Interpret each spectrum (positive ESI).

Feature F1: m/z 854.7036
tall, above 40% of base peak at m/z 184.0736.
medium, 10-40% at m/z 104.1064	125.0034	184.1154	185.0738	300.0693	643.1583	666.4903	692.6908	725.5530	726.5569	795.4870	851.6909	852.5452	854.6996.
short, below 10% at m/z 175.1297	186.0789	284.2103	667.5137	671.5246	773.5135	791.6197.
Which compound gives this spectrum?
Lipid: PC O-42:3 (C50H96NO7P, [M+H]+). RT = 2.0 min.
Peak assignments: 104.1064 C5H14NO+; 184.0736 C5H15NO4P+; 692.6908 C45H90NO3+; 726.5569 C42H79O7P+•; 854.6996 precursor

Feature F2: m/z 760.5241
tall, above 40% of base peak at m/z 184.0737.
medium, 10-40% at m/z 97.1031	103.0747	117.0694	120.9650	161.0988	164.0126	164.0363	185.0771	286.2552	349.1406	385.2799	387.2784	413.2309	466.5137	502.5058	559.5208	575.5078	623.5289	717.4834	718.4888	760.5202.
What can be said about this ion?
Formula only (level 4): ion C44H75NO7P+; adduct uncertain. RT = 2.6 min.
Peak assignments: 103.0747 C5H11O2+; 117.0694 C9H9+; 184.0737 C5H15NO4P+; 349.1406 C15H26O7P+; 717.4834 C42H70O7P+; 718.4888 C42H71O7P+•; 760.5202 precursor

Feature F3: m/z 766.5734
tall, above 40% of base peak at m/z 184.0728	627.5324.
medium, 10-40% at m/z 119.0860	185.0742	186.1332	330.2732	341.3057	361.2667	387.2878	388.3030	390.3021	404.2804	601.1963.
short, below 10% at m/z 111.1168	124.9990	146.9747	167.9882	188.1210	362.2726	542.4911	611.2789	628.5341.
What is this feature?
Level 3: PC O-36:5 | C44H80NO7P | [M+H]+. RT = 2.7 min.
Peak assignments: 111.1168 C8H15+; 119.0860 C9H11+; 124.9990 C2H6O4P+; 184.0728 C5H15NO4P+; 341.3057 C21H41O3+; 387.2878 C25H39O3+; 390.3021 C24H40NO3+; 404.2804 C24H38NO4+; 542.4911 C36H64NO2+; 627.5324 C41H71O4+

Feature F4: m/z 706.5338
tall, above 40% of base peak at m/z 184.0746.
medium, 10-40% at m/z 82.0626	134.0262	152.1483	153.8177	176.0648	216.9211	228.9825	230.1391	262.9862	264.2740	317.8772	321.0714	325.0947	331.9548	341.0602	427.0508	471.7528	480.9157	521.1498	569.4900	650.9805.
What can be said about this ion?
Lipid: PC 30:0 (C38H76NO8P, [M+H]+). RT = 4.2 min.
Peak assignments: 184.0746 C12H10NO+; 230.1391 C11H20NO4+

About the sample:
Acquired on: maXis
Study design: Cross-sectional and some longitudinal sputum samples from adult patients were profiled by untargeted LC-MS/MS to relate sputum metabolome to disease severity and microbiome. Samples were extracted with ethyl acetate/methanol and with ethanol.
Sample: run type: blank; method: C18 reversed-phase, positive ESI, maXis qTOF
Study: Cross Sectional CF Sputum Samples
